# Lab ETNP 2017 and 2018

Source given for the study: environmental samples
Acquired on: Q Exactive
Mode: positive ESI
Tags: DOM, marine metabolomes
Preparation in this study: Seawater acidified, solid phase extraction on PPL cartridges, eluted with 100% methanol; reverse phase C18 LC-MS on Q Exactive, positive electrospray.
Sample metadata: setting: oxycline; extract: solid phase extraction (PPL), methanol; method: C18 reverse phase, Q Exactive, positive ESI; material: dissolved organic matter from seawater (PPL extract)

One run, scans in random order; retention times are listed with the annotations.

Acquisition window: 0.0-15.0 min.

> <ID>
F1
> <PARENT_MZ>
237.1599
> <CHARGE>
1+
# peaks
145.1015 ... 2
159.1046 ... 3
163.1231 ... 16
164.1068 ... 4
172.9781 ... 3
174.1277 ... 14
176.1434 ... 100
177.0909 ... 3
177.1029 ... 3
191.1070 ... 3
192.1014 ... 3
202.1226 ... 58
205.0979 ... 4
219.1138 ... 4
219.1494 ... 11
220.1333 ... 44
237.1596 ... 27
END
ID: The ion is C13H21N2O2+. RT 4.4 min.
Fragment ions: m/z 237.1596 C13H21N2O2+ precursor | m/z 220.1333 C13H18NO2+ (NH3 lost) | m/z 219.1494 C13H19N2O+ (H2O lost) | m/z 202.1226 C13H16NO+ (H2O + NH3 lost) | m/z 176.1434 C12H18N+ (CH3NO2 lost) | m/z 174.1277 C12H16N+ (CH5NO2 lost) | m/z 164.1068 C10H14NO+ (C3H7NO lost) | m/z 163.1231 C10H15N2+ (C3H6O2 lost)

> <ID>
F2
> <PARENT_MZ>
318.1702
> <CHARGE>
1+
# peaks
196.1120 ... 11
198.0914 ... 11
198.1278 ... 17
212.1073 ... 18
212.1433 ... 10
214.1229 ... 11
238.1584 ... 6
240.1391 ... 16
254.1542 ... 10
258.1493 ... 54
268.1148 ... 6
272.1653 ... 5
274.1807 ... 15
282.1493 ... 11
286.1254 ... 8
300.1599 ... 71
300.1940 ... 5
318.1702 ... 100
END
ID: The ion is C18H24NO4+. RT 4.2 min.
Fragment ions: m/z 318.1702 C18H24NO4+ precursor | m/z 300.1599 C18H22NO3+ (H2O lost) | m/z 282.1493 C18H20NO2+ (2 H2O lost) | m/z 274.1807 C17H24NO2+ (CO2 lost) | m/z 272.1653 C17H22NO2+ (CH2O2 lost) | m/z 258.1493 C16H20NO2+ (C2H4O2 lost) | m/z 254.1542 C17H20NO+ (CH2O2 + H2O lost) | m/z 240.1391 C16H18NO+ (C2H6O3 lost) | m/z 238.1584 C17H20N+ (CH4O4 lost) | m/z 214.1229 C14H16NO+ | m/z 212.1433 C15H18N+ | m/z 212.1073 C14H14NO+ | m/z 198.1278 C14H16N+ | m/z 198.0914 C13H12NO+ | m/z 196.1120 C14H14N+

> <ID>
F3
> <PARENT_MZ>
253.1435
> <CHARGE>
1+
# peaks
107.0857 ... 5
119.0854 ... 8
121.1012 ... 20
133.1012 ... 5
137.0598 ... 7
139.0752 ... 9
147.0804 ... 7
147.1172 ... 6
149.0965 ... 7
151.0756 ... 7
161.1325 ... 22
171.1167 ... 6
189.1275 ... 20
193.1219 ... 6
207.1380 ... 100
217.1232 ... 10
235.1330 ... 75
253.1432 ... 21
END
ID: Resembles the [M+H]+ spectrum of a known compound (CC(C(=O)O)=C1CCC2(C)CCC(O)C(C)C2C1=O, m/z 267.1591); the precursor differs by -CH2. Ion C14H21O4+, neutral C14H20O4. Reads as one CH2 fewer (demethylated form or lower homolog). Treat the relationship as a lead only. RT 7.5 min.
Fragment ions: m/z 253.1432 C14H21O4+ precursor | m/z 235.1330 C14H19O3+ (H2O lost) | m/z 217.1232 C14H17O2+ (2 H2O lost) | m/z 207.1380 C13H19O2+ (CH2O2 lost) | m/z 193.1219 C12H17O2+ (C2H4O2 lost) | m/z 189.1275 C13H17O+ (CH2O2 + H2O lost) | m/z 171.1167 C13H15+ (CH6O4 lost) | m/z 161.1325 C12H17+ (C2H4O4 lost) | m/z 149.0965 C10H13O+ | m/z 147.1172 C11H15+ | m/z 147.0804 C10H11O+ | m/z 133.1012 C10H13+ | m/z 121.1012 C9H13+ | m/z 119.0854 C9H11+ | m/z 107.0857 C8H11+

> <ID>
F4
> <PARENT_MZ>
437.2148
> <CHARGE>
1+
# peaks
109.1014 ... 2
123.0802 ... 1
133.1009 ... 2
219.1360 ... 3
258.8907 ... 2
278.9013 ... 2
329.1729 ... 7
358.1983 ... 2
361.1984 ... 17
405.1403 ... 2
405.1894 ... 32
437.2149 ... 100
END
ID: Likely formula C21H34O8 ([M+Na]+, ion C21H34NaO8+). RT 9.4 min.
Fragment ions: m/z 437.2149 C21H34NaO8+ precursor | m/z 405.1894 C20H30NaO7+ (CH4O lost) | m/z 361.1984 C19H30NaO5+ (C2H4O3 lost) | m/z 329.1729 C18H26NaO4+ | m/z 219.1360 C12H20NaO2+ | m/z 133.1009 C10H13+ | m/z 123.0802 C8H11O+ | m/z 109.1014 C8H13+

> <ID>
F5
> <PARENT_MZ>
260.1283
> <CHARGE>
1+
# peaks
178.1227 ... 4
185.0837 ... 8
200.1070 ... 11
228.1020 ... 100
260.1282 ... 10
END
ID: Likely formula C15H17NO3 ([M+H]+, ion C15H18NO3+). RT 4.9 min.
Fragment ions: m/z 260.1282 C15H18NO3+ precursor | m/z 228.1020 C14H14NO2+ (CH4O lost) | m/z 200.1070 C13H14NO+ (C2H4O2 lost) | m/z 178.1227 C11H16NO+ (C4H2O2 lost)

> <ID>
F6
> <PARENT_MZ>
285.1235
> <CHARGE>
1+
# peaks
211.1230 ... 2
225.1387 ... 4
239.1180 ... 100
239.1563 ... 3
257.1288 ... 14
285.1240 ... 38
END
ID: Likely formula C16H16N2O3 ([M+H]+, ion C16H17N2O3+). RT 4.2 min.
Fragment ions: m/z 285.1240 C16H17N2O3+ precursor | m/z 257.1288 C15H17N2O2+ (CO lost) | m/z 239.1180 C15H15N2O+ (CH2O2 lost)

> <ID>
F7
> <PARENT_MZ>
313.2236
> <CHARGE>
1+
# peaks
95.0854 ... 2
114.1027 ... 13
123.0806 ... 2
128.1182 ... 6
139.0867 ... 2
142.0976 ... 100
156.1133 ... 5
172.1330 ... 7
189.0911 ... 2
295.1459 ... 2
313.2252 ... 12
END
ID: Best ion formula, uncertain: C15H29N4O3+. RT 4.4 min.
Fragment ions: m/z 313.2252 C15H29N4O3+ precursor | m/z 172.1330 C9H18NO2+ | m/z 156.1133 C7H14N3O+ | m/z 142.0976 C6H12N3O+ | m/z 128.1182 C6H14N3+ | m/z 114.1027 C5H12N3+

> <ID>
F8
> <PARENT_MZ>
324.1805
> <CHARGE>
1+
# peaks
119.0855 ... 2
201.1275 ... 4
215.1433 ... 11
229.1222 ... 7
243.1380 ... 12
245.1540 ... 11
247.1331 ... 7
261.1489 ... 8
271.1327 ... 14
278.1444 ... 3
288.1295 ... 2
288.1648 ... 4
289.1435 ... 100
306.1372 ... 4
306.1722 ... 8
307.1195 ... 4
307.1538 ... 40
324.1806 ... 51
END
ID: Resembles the [M+NH4]+ spectrum of Psilostachyin B (C=C1C(=O)OC2C1CCC(C)=C1CCC(=O)OC12C, m/z 280.1543); the precursor differs by +C2H4O. Likely C17H22O5, observed as [M+NH4]+. The link is tentative. RT 6.3 min.
Fragment ions: m/z 324.1806 C17H26NO5+ precursor | m/z 307.1538 C17H23O5+ (NH3 lost) | m/z 289.1435 C17H21O4+ (H2O + NH3 lost) | m/z 271.1327 C17H19O3+ (2 H2O + NH3 lost) | m/z 261.1489 C16H21O3+ (CH5NO2 lost) | m/z 247.1331 C15H19O3+ (C2H7NO2 lost) | m/z 245.1540 C16H21O2+ (CH5NO3 lost) | m/z 243.1380 C16H19O2+ (CH7NO3 lost) | m/z 229.1222 C15H17O2+ (C2H9NO3 lost) | m/z 215.1433 C15H19O+ | m/z 201.1275 C14H17O+ | m/z 119.0855 C9H11+

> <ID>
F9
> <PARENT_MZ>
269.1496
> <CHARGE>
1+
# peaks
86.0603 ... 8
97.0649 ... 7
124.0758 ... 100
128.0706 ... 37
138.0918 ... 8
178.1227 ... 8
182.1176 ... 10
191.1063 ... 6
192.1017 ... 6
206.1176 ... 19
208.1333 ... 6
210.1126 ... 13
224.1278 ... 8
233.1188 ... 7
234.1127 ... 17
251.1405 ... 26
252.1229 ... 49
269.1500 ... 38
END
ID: Best ion formula, uncertain: C13H21N2O4+. RT 3.0 min.
Fragment ions: m/z 269.1500 C13H21N2O4+ precursor | m/z 252.1229 C13H18NO4+ (NH3 lost) | m/z 234.1127 C13H16NO3+ (H2O + NH3 lost) | m/z 224.1278 C12H18NO3+ (CH3NO lost) | m/z 210.1126 C11H16NO3+ (C2H5NO lost) | m/z 208.1333 C12H18NO2+ (CH3NO2 lost) | m/z 206.1176 C12H16NO2+ (CH5NO2 lost) | m/z 192.1017 C11H14NO2+ (C2H7NO2 lost) | m/z 191.1063 C12H15O2+ (CH6N2O2 lost) | m/z 182.1176 C10H16NO2+ (C3H5NO2 lost) | m/z 178.1227 C11H16NO+ (C2H5NO3 lost) | m/z 138.0918 C8H12NO+ | m/z 128.0706 C6H10NO2+ | m/z 124.0758 C7H10NO+ | m/z 97.0649 C6H9O+ | m/z 86.0603 C4H8NO+

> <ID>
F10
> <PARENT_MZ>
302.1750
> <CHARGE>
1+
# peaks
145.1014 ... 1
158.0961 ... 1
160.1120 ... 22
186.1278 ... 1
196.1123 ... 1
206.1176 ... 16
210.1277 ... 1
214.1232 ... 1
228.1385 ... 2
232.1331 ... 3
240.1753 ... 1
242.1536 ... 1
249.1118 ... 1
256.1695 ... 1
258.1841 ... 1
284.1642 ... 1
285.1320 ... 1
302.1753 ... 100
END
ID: Likely formula C18H23NO3 ([M+H]+, ion C18H24NO3+). Likely class: Piperidines. RT 3.6 min.
Fragment ions: m/z 302.1753 C18H24NO3+ precursor | m/z 284.1642 C18H22NO2+ (H2O lost) | m/z 256.1695 C17H22NO+ (CH2O2 lost) | m/z 242.1536 C16H20NO+ (C2H4O2 lost) | m/z 232.1331 C14H18NO2+ (C4H6O lost) | m/z 228.1385 C15H18NO+ (C3H6O2 lost) | m/z 214.1232 C14H16NO+ (C4H8O2 lost) | m/z 206.1176 C12H16NO2+ (C6H8O lost) | m/z 186.1278 C13H16N+ | m/z 160.1120 C11H14N+ | m/z 158.0961 C11H12N+

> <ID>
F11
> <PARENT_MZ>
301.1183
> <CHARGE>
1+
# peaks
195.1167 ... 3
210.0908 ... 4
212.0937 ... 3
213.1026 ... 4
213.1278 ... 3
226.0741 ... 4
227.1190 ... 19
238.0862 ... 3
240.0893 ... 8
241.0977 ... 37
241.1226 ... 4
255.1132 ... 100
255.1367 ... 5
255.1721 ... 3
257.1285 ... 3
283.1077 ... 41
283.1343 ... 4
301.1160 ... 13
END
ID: Likely formula C16H16N2O4 ([M+H]+, ion C16H17N2O4+). RT 6.0 min.
Structure candidates for C16H16N2O4 [M+H]+, most likely first: C=CC1=C(C)C(=CC2=C(C)C(=CCC(=O)O)C(=O)N2)NC1=O (in silico), p=0.05 | C=CC1=C(C)C(=O)NC1=CC1=C(C)C(=CCC(=O)O)C(=O)N1 (in silico), p=0.05 | none of these, p=0.90
Fragment ions: m/z 301.1160 C16H17N2O4+ precursor | m/z 283.1077 C16H15N2O3+ (H2O lost) | m/z 255.1132 C15H15N2O2+ (CH2O2 lost) | m/z 241.0977 C14H13N2O2+ (C2H4O2 lost) | m/z 210.0908 C14H12NO+ (C2H5NO3 lost)

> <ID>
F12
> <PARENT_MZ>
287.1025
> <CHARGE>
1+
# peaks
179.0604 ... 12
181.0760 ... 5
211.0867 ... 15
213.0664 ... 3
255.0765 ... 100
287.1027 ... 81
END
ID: Likely formula C15H14N2O4 ([M+H]+, ion C15H15N2O4+). Likely class: Harmala alkaloids. RT 6.3 min.
Structure candidates for C15H14N2O4 [M+H]+, most likely first: COC(OC)c1nc(C(=O)O)cc2c1[nH]c1ccccc12 (in silico), p=0.19 | none of these, p=0.81
Fragment ions: m/z 287.1027 C15H15N2O4+ precursor | m/z 255.0765 C14H11N2O3+ (CH4O lost) | m/z 211.0867 C13H11N2O+ (C2H4O3 lost) | m/z 181.0760 C12H9N2+ | m/z 179.0604 C12H7N2+

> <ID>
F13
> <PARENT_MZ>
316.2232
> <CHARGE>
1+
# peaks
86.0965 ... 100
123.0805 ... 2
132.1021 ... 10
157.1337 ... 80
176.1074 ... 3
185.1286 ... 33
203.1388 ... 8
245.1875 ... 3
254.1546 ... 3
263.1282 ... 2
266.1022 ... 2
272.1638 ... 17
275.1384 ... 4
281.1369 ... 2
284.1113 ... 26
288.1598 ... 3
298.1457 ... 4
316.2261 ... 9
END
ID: Likely formula C15H29N3O4 ([M+H]+, ion C15H30N3O4+). RT 4.3 min.
Structure candidates for C15H29N3O4 [M+H]+, most likely first: Leu-Ala-Leu, CC(C)CC(N)C(=O)NC(C)C(=O)NC(CC(C)C)C(=O)O, p=0.13 | none of these, p=0.87
Fragment ions: m/z 316.2261 C15H30N3O4+ precursor | m/z 203.1388 C9H19N2O3+ | m/z 185.1286 C9H17N2O2+ | m/z 157.1337 C8H17N2O+ | m/z 132.1021 C6H14NO2+ | m/z 86.0965 C5H12N+

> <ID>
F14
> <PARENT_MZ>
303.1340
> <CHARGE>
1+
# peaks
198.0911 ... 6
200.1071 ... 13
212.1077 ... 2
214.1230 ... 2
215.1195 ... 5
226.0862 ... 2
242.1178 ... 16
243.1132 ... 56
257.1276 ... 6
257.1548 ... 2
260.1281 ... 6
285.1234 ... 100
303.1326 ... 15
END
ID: Likely formula C16H18N2O4 ([M+H]+, ion C16H19N2O4+). RT 5.3 min.
Fragment ions: m/z 303.1326 C16H19N2O4+ precursor | m/z 285.1234 C16H17N2O3+ (H2O lost) | m/z 260.1281 C15H18NO3+ (HNCO lost) | m/z 243.1132 C14H15N2O2+ (C2H4O2 lost) | m/z 242.1178 C15H16NO2+ (CH3NO2 lost) | m/z 200.1071 C13H14NO+ | m/z 198.0911 C13H12NO+

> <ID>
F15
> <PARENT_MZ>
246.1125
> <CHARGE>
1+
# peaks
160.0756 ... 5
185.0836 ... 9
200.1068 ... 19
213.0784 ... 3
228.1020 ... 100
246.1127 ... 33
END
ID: The ion is C14H16NO3+. RT 3.8 min.
Fragment ions: m/z 246.1127 C14H16NO3+ precursor | m/z 228.1020 C14H14NO2+ (H2O lost) | m/z 200.1068 C13H14NO+ (CH2O2 lost) | m/z 160.0756 C10H10NO+ (C4H6O2 lost)

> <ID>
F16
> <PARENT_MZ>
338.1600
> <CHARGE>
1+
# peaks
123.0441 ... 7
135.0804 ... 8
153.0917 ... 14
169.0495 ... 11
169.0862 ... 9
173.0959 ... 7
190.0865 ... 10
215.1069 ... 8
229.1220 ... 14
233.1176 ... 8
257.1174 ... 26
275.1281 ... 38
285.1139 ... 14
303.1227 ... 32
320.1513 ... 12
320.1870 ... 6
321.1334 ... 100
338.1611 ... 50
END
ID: The ion is C17H24NO6+. RT 4.8 min.
Fragment ions: m/z 338.1611 C17H24NO6+ precursor | m/z 321.1334 C17H21O6+ (NH3 lost) | m/z 303.1227 C17H19O5+ (H2O + NH3 lost) | m/z 275.1281 C16H19O4+ (CH5NO2 lost) | m/z 257.1174 C16H17O3+ (CH7NO3 lost) | m/z 233.1176 C14H17O3+ | m/z 229.1220 C15H17O2+ | m/z 215.1069 C14H15O2+ | m/z 190.0865 C11H12NO2+ | m/z 173.0959 C12H13O+ | m/z 169.0862 C9H13O3+ | m/z 169.0495 C8H9O4+ | m/z 153.0917 C9H13O2+ | m/z 135.0804 C9H11O+ | m/z 123.0441 C7H7O2+

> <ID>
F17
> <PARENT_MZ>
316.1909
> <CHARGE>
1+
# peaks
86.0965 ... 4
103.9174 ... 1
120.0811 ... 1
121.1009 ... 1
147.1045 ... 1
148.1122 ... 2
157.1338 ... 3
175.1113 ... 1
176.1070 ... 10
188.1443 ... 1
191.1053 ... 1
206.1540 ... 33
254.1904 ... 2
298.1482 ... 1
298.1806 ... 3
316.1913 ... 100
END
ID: Best ion formula, uncertain: C19H26NO3+. RT 4.2 min.
Fragment ions: m/z 316.1913 C19H26NO3+ precursor | m/z 298.1806 C19H24NO2+ (H2O lost) | m/z 254.1904 C18H24N+ (CH2O3 lost) | m/z 206.1540 C13H20NO+ | m/z 176.1070 C11H14NO+ | m/z 148.1122 C10H14N+ | m/z 86.0965 C5H12N+

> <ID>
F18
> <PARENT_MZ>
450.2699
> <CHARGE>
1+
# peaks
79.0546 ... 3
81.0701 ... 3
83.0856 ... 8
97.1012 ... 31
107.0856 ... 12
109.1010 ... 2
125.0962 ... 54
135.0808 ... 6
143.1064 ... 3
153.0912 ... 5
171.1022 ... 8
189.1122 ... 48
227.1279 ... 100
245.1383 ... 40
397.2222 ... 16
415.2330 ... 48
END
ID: Best ion formula, uncertain: C21H40NO9+. RT 8.0 min.
Fragment ions: m/z 415.2330 C21H35O8+ (H2O + NH3 lost) | m/z 397.2222 C21H33O7+ (2 H2O + NH3 lost) | m/z 245.1383 C12H21O5+ | m/z 227.1279 C12H19O4+ | m/z 189.1122 C9H17O4+ | m/z 171.1022 C9H15O3+ | m/z 153.0912 C9H13O2+ | m/z 135.0808 C9H11O+ | m/z 125.0962 C8H13O+ | m/z 107.0856 C8H11+ | m/z 97.1012 C7H13+ | m/z 83.0856 C6H11+

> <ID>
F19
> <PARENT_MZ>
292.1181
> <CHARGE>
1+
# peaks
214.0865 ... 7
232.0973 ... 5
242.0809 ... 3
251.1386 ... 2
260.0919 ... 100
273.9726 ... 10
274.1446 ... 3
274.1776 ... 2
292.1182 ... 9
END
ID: Likely formula C15H17NO5 ([M+H]+, ion C15H18NO5+). RT 4.3 min.
Fragment ions: m/z 292.1182 C15H18NO5+ precursor | m/z 260.0919 C14H14NO4+ (CH4O lost) | m/z 232.0973 C13H14NO3+ (C2H4O2 lost) | m/z 214.0865 C13H12NO2+ (C2H6O3 lost)

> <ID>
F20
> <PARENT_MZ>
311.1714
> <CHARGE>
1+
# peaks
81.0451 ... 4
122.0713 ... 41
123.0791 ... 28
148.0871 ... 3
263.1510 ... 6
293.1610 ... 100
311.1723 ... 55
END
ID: Ion C14H23N4O4+; neutral C14H22N4O4, RDBE 6; structure open. RT 1.9 min.
Fragment ions: m/z 311.1723 C14H23N4O4+ precursor | m/z 293.1610 C14H21N4O3+ (H2O lost) | m/z 263.1510 C13H19N4O2+ (CH4O2 lost) | m/z 123.0791 C6H9N3+• | m/z 122.0713 C6H8N3+ | m/z 81.0451 C4H5N2+

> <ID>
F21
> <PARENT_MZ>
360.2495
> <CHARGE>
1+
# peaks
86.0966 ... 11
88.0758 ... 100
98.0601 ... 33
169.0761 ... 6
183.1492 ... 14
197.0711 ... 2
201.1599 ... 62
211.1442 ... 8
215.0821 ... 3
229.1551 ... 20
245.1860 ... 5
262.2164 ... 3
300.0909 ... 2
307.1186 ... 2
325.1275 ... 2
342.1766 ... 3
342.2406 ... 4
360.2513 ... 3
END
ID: Likely formula C17H33N3O5 ([M+H]+, ion C17H34N3O5+). Likely class: Carboxylic acids and derivatives. RT 4.1 min.
Fragment ions: m/z 360.2513 C17H34N3O5+ precursor | m/z 245.1860 C12H25N2O3+ | m/z 229.1551 C11H21N2O3+ | m/z 211.1442 C11H19N2O2+ | m/z 201.1599 C10H21N2O2+ | m/z 183.1492 C10H19N2O+ | m/z 169.0761 C11H9N2+ | m/z 98.0601 C5H8NO+ | m/z 88.0758 C4H10NO+ | m/z 86.0966 C5H12N+

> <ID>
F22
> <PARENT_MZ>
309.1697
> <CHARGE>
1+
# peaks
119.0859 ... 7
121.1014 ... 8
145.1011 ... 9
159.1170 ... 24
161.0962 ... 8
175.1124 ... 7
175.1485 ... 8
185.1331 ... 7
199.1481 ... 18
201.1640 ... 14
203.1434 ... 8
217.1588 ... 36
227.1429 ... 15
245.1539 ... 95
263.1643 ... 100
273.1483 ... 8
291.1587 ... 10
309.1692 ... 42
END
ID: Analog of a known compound (CC1C(=O)OC2C1CCC1(C)C(=O)C(=O)C(O)C(C)C21); mass difference +28.0313, +C2H4. Likely C17H24O5, observed as [M+H]+. The link is tentative. RT 7.6 min.
Fragment ions: m/z 309.1692 C17H25O5+ precursor | m/z 291.1587 C17H23O4+ (H2O lost) | m/z 273.1483 C17H21O3+ (2 H2O lost) | m/z 263.1643 C16H23O3+ (CH2O2 lost) | m/z 245.1539 C16H21O2+ (CH2O2 + H2O lost) | m/z 227.1429 C16H19O+ (CH6O4 lost) | m/z 217.1588 C15H21O+ (C2H4O4 lost) | m/z 203.1434 C14H19O+ | m/z 199.1481 C15H19+ | m/z 185.1331 C14H17+ | m/z 175.1485 C13H19+ | m/z 175.1124 C12H15O+ | m/z 161.0962 C11H13O+ | m/z 159.1170 C12H15+ | m/z 145.1011 C11H13+ | m/z 121.1014 C9H13+ | m/z 119.0859 C9H11+

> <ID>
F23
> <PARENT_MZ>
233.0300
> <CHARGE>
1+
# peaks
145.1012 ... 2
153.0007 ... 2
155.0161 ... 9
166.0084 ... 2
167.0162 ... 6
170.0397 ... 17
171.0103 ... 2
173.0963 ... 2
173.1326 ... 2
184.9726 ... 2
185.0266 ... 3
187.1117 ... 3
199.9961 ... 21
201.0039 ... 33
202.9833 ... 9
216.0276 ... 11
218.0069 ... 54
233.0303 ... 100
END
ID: Likely formula C9H12O3S2 ([M+H]+, ion C9H13O3S2+). RT 5.7 min.
Fragment ions: m/z 233.0303 C9H13O3S2+ precursor | m/z 218.0069 C8H10O3S2+• | m/z 216.0276 C9H12O2S2+• | m/z 202.9833 C7H7O3S2+ (C2H6 lost) | m/z 201.0039 C8H9O2S2+ (CH4O lost) | m/z 199.9961 C8H8O2S2+• | m/z 185.0266 C8H9O3S+ (CH4S lost) | m/z 184.9726 C7H5O2S2+ (C2H8O lost) | m/z 171.0103 C7H7O3S+ (C2H6S lost) | m/z 170.0397 C8H10O2S+• | m/z 167.0162 C8H7O2S+ (CH6OS lost) | m/z 155.0161 C7H7O2S+ (C2H6OS lost)

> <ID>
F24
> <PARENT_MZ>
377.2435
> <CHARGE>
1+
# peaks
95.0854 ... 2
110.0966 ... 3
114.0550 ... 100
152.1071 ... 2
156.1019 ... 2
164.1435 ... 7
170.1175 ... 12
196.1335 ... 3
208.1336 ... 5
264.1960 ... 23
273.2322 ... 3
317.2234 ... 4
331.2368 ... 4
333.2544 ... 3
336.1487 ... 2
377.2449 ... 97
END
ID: The ion is C21H33N2O4+. RT 3.3 min.
Fragment ions: m/z 377.2449 C21H33N2O4+ precursor | m/z 264.1960 C16H26NO2+ | m/z 208.1336 C12H18NO2+ | m/z 170.1175 C9H16NO2+ | m/z 164.1435 C11H18N+ | m/z 114.0550 C5H8NO2+
